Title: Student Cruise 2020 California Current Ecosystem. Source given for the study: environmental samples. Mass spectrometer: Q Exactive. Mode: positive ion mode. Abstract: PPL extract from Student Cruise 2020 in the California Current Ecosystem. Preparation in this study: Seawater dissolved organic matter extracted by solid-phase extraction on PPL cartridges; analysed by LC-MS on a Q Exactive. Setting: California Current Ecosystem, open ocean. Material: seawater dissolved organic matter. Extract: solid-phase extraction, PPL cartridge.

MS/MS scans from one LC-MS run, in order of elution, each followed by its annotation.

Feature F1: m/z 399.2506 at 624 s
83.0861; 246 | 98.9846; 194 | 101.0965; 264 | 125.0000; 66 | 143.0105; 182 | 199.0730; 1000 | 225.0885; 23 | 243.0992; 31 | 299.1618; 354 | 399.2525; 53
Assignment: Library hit: Tri(butoxyethyl)phosphate; C18H39O7P; [M+H]+; CCCCOCCOP(=O)(OCCOCCCC)OCCOCCCC.

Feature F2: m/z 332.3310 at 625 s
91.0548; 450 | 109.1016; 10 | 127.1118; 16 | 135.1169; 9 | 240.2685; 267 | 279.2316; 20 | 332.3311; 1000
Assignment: Fragment formulas: 240.2685 C16H34N+, 91.0548 C7H7+. Benzyl-dimethyl-tetradecylammonium, CCCCCCCCCCCCCC[N+](C)(C)Cc1ccccc1 or a close isomer (C23H42N, [M]+).
Structure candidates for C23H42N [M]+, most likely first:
Benzyl-dimethyl-tetradecylammonium, CCCCCCCCCCCCCC[N+](C)(C)Cc1ccccc1 (97%)
other (3%)

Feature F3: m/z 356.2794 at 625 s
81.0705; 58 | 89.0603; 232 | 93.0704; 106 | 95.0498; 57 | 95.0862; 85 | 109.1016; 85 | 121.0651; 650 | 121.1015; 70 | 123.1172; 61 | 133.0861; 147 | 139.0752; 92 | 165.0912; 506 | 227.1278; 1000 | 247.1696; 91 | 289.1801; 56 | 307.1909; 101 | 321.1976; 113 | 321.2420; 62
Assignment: Main product ions: 227.1278 C12H19O4+, 165.0912 C10H13O2+, 139.0752 C8H11O2+, 121.0651 C8H9O+, 109.1016 C8H13+, 93.0704 C7H9+. Ion C20H38NO4+, likely [M+NH4]+ of C20H34O4; structure open. Likely class: Benzene and substituted derivatives.
Structure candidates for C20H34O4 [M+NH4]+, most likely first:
CC(C)(C)CC(C)(C)c1ccc(OCCOCCOCCO)cc1 (49%)
other (51%)

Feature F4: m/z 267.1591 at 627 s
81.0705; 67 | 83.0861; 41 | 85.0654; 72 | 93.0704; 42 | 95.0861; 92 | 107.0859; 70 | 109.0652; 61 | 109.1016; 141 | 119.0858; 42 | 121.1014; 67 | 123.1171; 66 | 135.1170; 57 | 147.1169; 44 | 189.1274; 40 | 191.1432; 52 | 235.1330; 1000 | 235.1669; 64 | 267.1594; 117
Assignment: Fragment formulas: 235.1330 C14H19O3+, 121.1014 C9H13+, 109.1016 C8H13+, 107.0859 C8H11+, 95.0861 C7H11+, 85.0654 C5H9O+. Ion C15H23O4+, likely [M+H]+ of C15H22O4; structure open.

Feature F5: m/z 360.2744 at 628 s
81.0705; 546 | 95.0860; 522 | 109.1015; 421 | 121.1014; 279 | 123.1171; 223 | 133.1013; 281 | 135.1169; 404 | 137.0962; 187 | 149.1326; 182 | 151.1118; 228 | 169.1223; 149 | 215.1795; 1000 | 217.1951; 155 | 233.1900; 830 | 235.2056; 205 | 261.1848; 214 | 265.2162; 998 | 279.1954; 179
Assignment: Fragments: 265.2162 C17H29O2+, 233.1900 C16H25O+, 215.1795 C16H23+, 81.0705 C6H9+. Ion C19H38NO5+, likely [M+NH4]+ of C19H34O5; structure open.

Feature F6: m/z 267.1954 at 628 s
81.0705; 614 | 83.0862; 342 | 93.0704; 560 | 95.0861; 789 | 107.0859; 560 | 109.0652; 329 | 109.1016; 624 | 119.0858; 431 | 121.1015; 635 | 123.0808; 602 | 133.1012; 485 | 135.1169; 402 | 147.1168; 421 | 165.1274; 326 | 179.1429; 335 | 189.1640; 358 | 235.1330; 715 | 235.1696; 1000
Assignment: Peaks explained: 235.1696 C15H23O2+, 123.0808 C8H11O+, 121.1015 C9H13+, 109.1016 C8H13+, 95.0861 C7H11+, 81.0705 C6H9+. Composition C16H27O3+; not identified further.
Structure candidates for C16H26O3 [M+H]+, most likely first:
COC(=O)C=C(C)CCC=C(C)CCC1OC1(C)C (8%)
other (92%)

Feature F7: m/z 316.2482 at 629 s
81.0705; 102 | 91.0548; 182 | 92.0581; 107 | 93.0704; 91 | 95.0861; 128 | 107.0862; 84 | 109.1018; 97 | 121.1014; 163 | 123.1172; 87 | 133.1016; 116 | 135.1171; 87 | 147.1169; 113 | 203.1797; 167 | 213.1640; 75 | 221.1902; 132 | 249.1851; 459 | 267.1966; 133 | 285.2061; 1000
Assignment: Ion C17H34NO4+, likely [M+NH4]+ of C17H30O4; structure open.

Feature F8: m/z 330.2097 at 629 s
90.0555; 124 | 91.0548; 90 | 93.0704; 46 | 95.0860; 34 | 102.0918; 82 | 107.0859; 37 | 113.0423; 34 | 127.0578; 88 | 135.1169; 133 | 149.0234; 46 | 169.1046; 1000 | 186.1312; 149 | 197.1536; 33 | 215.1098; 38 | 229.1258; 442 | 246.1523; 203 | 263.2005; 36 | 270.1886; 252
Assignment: Main product ions: 229.1258 C12H21O2S+, 169.1046 C10H17S+. Ion C17H32NO3S+, likely [M+H]+ of C17H31NO3S; structure open.

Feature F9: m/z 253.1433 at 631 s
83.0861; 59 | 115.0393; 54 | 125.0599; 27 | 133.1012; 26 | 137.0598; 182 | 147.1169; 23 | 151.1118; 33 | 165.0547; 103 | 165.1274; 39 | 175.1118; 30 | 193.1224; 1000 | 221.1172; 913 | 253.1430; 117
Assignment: Fragment formulas: 221.1172 C13H17O3+, 193.1224 C12H17O2+. Ion C14H21O4+, likely [M+H]+ of C14H20O4; structure open.
Structure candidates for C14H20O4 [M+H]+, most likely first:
COC(=O)CCC(=O)C1=C(C)C(=O)CCC1(C)C (in silico) (9%)
COC(=O)C1(C)CC2C(=O)CC1(C)C(=O)C2(C)C (7%)
other (84%)

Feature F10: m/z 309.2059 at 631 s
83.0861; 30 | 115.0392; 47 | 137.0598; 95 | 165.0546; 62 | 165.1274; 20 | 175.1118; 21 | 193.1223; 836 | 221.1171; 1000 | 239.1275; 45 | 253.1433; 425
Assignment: Peaks explained: 253.1433 C14H21O4+, 221.1171 C13H17O3+, 193.1223 C12H17O2+, 137.0598 C8H9O2+. Ion C18H29O4+, likely [M+H]+ of C18H28O4; structure open.

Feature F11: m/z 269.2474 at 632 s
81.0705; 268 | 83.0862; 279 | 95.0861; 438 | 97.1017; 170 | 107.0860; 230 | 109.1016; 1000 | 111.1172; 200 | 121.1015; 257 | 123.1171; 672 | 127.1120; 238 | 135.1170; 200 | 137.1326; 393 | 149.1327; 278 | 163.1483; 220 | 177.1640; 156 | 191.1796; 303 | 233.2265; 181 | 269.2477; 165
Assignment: Fragments: 137.1326 C10H17+, 123.1171 C9H15+, 109.1016 C8H13+, 95.0861 C7H11+. Ion C17H33O2+, likely [M+H]+ of C17H32O2; structure open.

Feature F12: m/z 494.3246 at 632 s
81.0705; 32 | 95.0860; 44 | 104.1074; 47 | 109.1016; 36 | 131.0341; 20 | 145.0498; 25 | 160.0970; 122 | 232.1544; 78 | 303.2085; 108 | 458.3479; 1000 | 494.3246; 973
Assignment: Not annotated.

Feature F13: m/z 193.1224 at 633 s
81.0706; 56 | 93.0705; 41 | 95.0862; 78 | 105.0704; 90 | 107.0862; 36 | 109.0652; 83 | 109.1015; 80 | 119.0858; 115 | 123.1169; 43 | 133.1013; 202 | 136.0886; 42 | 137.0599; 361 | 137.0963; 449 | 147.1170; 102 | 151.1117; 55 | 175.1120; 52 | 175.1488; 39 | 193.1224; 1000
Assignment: Composition C12H17O2+; not identified further. May be an in-source fragment of F9.

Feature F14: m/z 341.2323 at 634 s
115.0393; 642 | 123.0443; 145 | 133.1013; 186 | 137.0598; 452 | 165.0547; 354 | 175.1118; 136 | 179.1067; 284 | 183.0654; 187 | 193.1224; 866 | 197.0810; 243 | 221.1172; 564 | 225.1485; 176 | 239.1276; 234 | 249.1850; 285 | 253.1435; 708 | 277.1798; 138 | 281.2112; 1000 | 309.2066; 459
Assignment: Ion C19H33O5+, likely [M+H]+ of C19H32O5; structure open.

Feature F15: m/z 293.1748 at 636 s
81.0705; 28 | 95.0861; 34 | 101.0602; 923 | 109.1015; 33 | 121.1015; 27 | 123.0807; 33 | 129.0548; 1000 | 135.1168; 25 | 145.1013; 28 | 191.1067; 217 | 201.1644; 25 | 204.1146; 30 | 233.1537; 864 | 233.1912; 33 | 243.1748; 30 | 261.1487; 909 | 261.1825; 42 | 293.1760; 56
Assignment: Ion C17H25O4+, likely [M+H]+ of C17H24O4; structure open.
Structure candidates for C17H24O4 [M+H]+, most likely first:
COC(=O)CCCC(=O)c1cc(C(C)C)c(OC)cc1C (11%)
methyl 5-(4-ethoxy-2,3,6-trimethylphenyl)-5-oxopentanoate, CCOc1cc(C)c(C(=O)CCCC(=O)OC)c(C)c1C (6%)
other (83%)

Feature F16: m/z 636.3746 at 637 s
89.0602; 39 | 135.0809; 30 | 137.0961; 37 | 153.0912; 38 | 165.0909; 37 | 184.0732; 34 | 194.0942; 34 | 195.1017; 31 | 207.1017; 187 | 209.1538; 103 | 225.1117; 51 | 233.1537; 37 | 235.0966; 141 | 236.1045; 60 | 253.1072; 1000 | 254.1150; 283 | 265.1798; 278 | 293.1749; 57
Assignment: Unassigned.

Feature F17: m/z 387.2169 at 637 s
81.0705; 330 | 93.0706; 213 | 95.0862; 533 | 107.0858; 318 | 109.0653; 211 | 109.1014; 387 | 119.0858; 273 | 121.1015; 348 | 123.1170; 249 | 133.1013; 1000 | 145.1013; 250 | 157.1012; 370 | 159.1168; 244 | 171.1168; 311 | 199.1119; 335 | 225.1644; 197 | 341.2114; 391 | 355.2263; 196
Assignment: Fragments: 341.2114 C22H29O3+, 133.1013 C10H13+, 109.1014 C8H13+, 95.0862 C7H11+. Composition C23H31O5+; not identified further.

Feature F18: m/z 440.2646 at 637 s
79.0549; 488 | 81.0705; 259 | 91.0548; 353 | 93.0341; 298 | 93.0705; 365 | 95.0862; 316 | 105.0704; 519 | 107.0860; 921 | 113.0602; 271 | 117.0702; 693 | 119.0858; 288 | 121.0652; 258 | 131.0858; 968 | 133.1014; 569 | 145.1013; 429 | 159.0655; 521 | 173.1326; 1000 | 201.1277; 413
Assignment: Ion C23H38NO7+, likely [M+NH4]+ of C23H34O7; structure open.

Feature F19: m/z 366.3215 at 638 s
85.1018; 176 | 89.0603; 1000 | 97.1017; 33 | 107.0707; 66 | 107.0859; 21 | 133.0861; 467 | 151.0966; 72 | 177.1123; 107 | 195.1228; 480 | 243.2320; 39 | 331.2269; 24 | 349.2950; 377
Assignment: Peaks explained: 349.2950 C19H41O5+, 195.1228 C8H19O5+. Ion C19H44NO5+, likely [M+NH4]+ of C19H40O5; structure open.
Structure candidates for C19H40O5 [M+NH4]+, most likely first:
2-[2-[2-(2-undecoxyethoxy)ethoxy]ethoxy]ethanol, CCCCCCCCCCCOCCOCCOCCOCCO (49%)
other (51%)

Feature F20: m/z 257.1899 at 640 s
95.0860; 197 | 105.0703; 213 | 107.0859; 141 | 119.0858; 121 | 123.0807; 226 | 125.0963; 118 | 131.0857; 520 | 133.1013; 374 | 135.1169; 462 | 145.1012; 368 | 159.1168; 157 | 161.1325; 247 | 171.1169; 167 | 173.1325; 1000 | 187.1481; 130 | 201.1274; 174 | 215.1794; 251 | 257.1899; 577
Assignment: Assigned ions: 173.1325 C13H17+, 135.1169 C10H15+, 131.0857 C10H11+. Composition C18H25O+; not identified further.
